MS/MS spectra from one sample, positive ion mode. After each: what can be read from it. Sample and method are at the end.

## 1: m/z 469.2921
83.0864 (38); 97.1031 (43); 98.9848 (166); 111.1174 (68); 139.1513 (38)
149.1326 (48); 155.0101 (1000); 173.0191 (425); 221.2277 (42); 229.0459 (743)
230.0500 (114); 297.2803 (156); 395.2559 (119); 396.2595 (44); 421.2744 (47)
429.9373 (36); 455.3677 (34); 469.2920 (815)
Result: Fragment formulas: 297.2803 C19H37O2+, 229.0459 C6H14O7P+, 155.0101 C3H8O5P+, 98.9848 H4O4P+. [M+H]+ of LPG O-16:1, C22H45O8P. Confidence 0.92. It comes off at 8.3 min.

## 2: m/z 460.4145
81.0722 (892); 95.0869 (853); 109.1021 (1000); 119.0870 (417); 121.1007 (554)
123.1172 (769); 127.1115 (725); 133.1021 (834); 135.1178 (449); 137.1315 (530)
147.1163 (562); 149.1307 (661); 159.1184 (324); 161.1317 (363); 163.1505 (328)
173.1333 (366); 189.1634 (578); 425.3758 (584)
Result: Fragment formulas: 133.1021 C10H13+, 127.1115 C8H15O+, 123.1172 C9H15+, 109.1021 C8H13+. Ion formula C30H54NO2+; adduct and structure open. Confidence 1.00. It comes off at 11.8 min.

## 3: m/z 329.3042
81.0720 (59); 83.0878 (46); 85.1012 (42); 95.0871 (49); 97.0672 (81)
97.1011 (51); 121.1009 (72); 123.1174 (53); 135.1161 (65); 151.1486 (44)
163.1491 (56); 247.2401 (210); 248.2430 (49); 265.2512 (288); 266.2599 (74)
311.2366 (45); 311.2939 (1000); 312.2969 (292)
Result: Fragments: 311.2939 C20H39O2+, 265.2512 C18H33O+, 163.1491 C12H19+, 135.1161 C10H15+, 123.1174 C9H15+, 121.1009 C9H13+. C20H41O3+; most likely C20H40O3 as [M+H]+. No structure assigned. Confidence 0.97. It comes off at 10.4 min.
Candidates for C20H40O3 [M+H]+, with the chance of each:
  0.09 ethyl 12-hydroxyoctadecanoate, CCCCCCC(O)CCCCCCCCCCC(=O)OCC
  0.07 ethyl 10-hydroxyoctadecanoate, CCCCCCCCC(O)CCCCCCCCC(=O)OCC
  0.06 ethyl 9-hydroxyoctadecanoate, CCCCCCCCCC(O)CCCCCCCC(=O)OCC
  0.78 other

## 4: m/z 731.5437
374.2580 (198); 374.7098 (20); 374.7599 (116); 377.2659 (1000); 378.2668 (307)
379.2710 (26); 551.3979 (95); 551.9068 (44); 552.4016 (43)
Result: Ion formula C42H76NaO8+; adduct and structure open. Confidence 0.99. It comes off at 9.2 min.

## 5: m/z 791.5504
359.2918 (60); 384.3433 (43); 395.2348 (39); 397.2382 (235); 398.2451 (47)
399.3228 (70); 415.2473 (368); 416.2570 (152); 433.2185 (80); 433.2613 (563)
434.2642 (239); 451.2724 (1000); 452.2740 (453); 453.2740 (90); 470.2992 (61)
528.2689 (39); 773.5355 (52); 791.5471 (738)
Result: No confident match or formula. It comes off at 8.2 min.

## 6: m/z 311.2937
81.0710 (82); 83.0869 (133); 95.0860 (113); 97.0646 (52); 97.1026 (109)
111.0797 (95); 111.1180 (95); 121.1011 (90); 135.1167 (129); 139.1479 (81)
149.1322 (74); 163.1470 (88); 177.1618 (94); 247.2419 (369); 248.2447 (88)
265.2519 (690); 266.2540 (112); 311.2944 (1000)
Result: Main product ions: 265.2519 C18H33O+, 247.2419 C18H31+, 135.1167 C10H15+. C20H39O2+; most likely C20H38O2 as [M+H]+. No structure assigned. Confidence 0.97. It comes off at 10.5 min.

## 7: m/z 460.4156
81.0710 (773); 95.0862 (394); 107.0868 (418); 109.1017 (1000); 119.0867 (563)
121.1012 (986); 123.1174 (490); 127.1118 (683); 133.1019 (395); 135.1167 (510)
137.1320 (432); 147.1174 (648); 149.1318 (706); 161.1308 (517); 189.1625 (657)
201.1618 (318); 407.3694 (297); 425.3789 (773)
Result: Fragment formulas: 121.1012 C9H13+, 109.1017 C8H13+. Ion formula C30H54NO2+; adduct and structure open. Confidence 1.00. It comes off at 11.7 min.

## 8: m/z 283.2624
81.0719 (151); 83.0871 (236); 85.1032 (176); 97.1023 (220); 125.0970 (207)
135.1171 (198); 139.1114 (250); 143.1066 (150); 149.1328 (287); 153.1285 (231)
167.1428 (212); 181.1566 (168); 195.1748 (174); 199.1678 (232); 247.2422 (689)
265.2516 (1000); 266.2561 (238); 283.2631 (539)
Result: Ion formula C18H35O2+; adduct and structure open. Confidence 1.00. It comes off at 8.6 min.

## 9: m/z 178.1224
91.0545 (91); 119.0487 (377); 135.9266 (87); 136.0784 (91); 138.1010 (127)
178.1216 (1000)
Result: Main product ions: 119.0487 C8H7O+, 91.0545 C7H7+. Ion formula C11H16NO+; adduct and structure open. Confidence 1.00. It comes off at 10.8 min.

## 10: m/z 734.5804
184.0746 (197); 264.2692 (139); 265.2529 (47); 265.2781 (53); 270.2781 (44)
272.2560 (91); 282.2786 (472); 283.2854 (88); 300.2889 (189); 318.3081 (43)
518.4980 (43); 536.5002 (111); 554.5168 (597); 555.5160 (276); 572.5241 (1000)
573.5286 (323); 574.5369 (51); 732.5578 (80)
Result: Main product ions: 572.5241 C34H70NO5+, 555.5160 C38H67O2+, 554.5168 C34H68NO4+, 300.2889 C18H38NO2+, 282.2786 C18H36NO+, 184.0746 C12H10NO+. C40H80NO10+; most likely C40H79NO10 as [M+H]+. No structure assigned. Class: Sphingolipids. Confidence 0.98. It comes off at 11.8 min.

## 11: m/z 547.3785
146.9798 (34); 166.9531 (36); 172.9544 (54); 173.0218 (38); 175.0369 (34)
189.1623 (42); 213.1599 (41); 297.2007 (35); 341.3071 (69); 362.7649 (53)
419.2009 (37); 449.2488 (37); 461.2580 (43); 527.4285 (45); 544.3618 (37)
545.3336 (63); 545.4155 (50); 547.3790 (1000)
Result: Unassigned. It comes off at 8.4 min.

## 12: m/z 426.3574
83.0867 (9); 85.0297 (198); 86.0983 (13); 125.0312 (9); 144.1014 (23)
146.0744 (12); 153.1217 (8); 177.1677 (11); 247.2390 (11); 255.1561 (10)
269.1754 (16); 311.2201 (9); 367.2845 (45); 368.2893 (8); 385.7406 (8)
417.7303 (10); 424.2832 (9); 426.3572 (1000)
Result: Peaks explained: 367.2845 C22H39O4+, 269.1754 C15H25O4+, 144.1014 C7H14NO2+. [M+H]+ of CAR 18:1, C25H47NO4 (rule-based lipid annotation). It comes off at 8.3 min.

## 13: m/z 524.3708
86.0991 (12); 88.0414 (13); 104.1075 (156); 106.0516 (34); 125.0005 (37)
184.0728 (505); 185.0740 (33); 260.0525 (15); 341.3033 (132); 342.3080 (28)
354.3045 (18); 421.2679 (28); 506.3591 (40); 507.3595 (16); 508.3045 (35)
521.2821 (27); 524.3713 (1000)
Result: Main product ions: 506.3591 C26H53NO6P+, 341.3033 C21H41O3+, 184.0728 C5H15NO4P+, 104.1075 C5H14NO+. LPC 18:0, C26H54NO7P, [M+H]+; lysophosphatidylcholine by its class-specific fragments. Branching and the place of the chain on the backbone are not determined. It comes off at 8.5 min.

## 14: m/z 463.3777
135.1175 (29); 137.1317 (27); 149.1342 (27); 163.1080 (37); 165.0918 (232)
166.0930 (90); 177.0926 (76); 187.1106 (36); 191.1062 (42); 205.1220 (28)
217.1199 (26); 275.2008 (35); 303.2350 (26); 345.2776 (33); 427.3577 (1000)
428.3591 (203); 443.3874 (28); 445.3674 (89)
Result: Peaks explained: 445.3674 C29H49O3+, 427.3577 C29H47O2+, 191.1062 C12H15O2+, 165.0918 C10H13O2+. Ion formula C29H51O4+; adduct and structure open. Confidence 1.00. It comes off at 10.2 min.

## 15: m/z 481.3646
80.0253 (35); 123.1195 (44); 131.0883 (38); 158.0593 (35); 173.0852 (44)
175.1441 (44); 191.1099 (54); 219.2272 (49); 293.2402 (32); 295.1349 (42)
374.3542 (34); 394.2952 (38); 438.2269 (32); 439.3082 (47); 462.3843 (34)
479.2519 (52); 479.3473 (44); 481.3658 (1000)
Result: Unknown. It comes off at 10.9 min.

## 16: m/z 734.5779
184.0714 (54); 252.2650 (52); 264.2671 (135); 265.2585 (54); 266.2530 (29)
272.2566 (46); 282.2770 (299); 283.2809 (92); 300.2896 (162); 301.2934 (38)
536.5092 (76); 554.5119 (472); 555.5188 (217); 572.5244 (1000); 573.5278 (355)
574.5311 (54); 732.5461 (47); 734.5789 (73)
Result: Peaks explained: 572.5244 C34H70NO5+, 554.5119 C34H68NO4+. C40H80NO10+; most likely C40H79NO10 as [M+H]+. No structure assigned. Confidence 0.99. It comes off at 11.9 min.

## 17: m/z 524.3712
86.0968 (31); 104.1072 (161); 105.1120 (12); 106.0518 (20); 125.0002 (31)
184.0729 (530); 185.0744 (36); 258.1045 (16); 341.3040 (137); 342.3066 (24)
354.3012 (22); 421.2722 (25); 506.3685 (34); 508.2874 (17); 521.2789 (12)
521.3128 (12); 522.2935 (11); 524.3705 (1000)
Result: Peaks explained: 341.3040 C21H41O3+, 184.0729 C5H15NO4P+, 104.1072 C5H14NO+. LPC 18:0, C26H54NO7P, [M+H]+; lysophosphatidylcholine by its class-specific fragments. The spectrum gives chain length, not branching or attachment site. It comes off at 8.6 min.

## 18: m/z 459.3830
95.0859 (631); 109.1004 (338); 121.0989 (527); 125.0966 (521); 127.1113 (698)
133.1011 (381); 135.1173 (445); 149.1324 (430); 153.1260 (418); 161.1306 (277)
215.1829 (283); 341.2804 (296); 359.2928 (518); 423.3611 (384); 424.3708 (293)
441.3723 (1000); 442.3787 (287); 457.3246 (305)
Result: Ion formula C30H51O3+; adduct and structure open. Confidence 1.00. It comes off at 8.4 min.

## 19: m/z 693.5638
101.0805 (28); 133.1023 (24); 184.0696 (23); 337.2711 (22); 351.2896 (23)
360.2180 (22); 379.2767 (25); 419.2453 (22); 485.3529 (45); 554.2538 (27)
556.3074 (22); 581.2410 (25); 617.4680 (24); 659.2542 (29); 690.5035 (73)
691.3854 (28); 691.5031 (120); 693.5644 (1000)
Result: No confident match or formula. It comes off at 10.4 min.

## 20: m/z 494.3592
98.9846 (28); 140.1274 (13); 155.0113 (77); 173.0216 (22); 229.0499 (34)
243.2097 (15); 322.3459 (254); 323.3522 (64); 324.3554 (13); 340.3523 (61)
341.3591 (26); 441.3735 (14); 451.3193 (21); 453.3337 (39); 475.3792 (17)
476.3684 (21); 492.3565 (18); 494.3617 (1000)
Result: Main product ions: 453.3337 C23H50O6P+, 451.3193 C23H48O6P+, 322.3459 C22H44N+, 173.0216 C3H10O6P+, 155.0113 C3H8O5P+, 98.9846 H4O4P+. Ion formula C25H53NO6P+; adduct and structure open. Confidence 0.95. It comes off at 9.7 min.

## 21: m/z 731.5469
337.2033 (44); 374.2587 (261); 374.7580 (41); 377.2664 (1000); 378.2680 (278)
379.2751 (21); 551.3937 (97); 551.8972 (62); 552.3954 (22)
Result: Ion formula C42H76NaO8+; adduct and structure open. Confidence 0.99. It comes off at 9.2 min.

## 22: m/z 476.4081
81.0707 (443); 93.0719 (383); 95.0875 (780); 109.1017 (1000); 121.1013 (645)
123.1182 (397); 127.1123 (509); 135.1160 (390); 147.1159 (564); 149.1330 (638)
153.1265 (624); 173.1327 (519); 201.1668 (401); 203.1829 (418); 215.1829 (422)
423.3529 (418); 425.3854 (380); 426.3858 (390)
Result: Fragments: 149.1330 C11H17+, 121.1013 C9H13+, 109.1017 C8H13+. Ion formula C30H54NO3+; adduct and structure open. Confidence 1.00. It comes off at 9.9 min.

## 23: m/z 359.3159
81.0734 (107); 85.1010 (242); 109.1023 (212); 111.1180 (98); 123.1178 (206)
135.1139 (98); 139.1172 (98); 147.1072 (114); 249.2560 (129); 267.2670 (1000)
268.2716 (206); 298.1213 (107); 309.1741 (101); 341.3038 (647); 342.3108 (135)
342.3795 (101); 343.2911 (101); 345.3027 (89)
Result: Peaks explained: 341.3038 C21H41O3+, 267.2670 C18H35O+, 85.1010 C6H13+. Ion formula C21H43O4+; adduct and structure open. Confidence 0.98. It comes off at 10.7 min.

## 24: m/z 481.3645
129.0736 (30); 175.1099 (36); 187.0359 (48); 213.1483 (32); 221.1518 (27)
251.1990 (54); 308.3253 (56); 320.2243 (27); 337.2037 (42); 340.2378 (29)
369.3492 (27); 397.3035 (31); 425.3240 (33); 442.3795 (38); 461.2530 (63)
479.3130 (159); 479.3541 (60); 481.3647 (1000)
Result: Not annotated. It comes off at 9.2 min.

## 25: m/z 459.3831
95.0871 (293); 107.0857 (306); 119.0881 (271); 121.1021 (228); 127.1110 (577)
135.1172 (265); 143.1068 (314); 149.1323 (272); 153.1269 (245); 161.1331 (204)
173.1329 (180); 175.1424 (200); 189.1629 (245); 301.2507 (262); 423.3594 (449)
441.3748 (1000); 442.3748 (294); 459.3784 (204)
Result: Peaks explained: 441.3748 C30H49O2+, 149.1323 C11H17+, 143.1068 C8H15O2+, 135.1172 C10H15+, 127.1110 C8H15O+, 107.0857 C8H11+. Ion formula C30H51O3+; adduct and structure open. Confidence 1.00. It comes off at 8.4 min.

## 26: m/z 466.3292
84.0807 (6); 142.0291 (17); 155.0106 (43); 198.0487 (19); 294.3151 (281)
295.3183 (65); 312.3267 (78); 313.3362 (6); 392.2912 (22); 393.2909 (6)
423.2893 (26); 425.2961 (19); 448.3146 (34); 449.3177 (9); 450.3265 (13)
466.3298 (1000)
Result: Fragments: 423.2893 C21H44O6P+, 312.3267 C20H42NO+, 294.3151 C20H40N+, 155.0106 C3H8O5P+. C23H49NO6P+; most likely C23H48NO6P as [M+H]+. No structure assigned. Confidence 0.96. It comes off at 8.7 min.
Candidates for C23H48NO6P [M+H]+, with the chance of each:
  0.09 CCCCCCCCC=CCCCCCCCCNCCOP(=O)(O)OCC(O)CO (in silico)
  0.91 other

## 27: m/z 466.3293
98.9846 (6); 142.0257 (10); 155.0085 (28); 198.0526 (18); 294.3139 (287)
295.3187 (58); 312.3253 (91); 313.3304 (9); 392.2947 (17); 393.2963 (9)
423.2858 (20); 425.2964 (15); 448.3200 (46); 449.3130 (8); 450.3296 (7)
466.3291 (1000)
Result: Assigned ions: 448.3200 C23H47NO5P+, 423.2858 C21H44O6P+, 312.3253 C20H42NO+, 294.3139 C20H40N+. C23H49NO6P+; most likely C23H48NO6P as [M+H]+. No structure assigned. Confidence 0.97. It comes off at 8.8 min.
Candidates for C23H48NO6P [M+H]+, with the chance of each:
  0.09 CCCCCCCCC=CCCCCCCCCNCCOP(=O)(O)OCC(O)CO (in silico)
  0.91 other

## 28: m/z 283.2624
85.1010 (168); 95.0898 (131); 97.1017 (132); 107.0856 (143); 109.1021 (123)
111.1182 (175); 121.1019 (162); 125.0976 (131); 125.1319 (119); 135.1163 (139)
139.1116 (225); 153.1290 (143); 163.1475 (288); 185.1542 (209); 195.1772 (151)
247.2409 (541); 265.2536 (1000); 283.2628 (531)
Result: Fragment formulas: 265.2536 C18H33O+, 247.2409 C18H31+, 185.1542 C11H21O2+, 139.1116 C9H15O+. Ion formula C18H35O2+; adduct and structure open. Confidence 1.00. It comes off at 8.5 min.

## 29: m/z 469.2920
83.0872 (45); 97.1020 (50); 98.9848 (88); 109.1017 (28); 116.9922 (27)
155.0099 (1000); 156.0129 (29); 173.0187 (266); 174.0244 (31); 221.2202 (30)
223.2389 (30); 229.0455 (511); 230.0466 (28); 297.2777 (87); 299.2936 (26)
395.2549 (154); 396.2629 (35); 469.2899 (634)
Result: [M+H]+ of LPG O-16:1, C22H45O8P. Confidence 0.92. It comes off at 8.3 min.

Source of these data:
Species: Mus musculus
MS platform: maXis
Study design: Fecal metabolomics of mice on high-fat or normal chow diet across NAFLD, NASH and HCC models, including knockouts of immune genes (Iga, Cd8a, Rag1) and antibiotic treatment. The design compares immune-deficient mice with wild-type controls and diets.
Genotype: Iga knockout
Treatment: high-fat diet
Extract: ethanol-water (9:1)
Time: 6 months
Strain: C57Bl/6
Antibiotics: none
Method: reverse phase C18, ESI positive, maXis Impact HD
Health: T1d, NASH driven HCC, no IgA
Material: feces
Study: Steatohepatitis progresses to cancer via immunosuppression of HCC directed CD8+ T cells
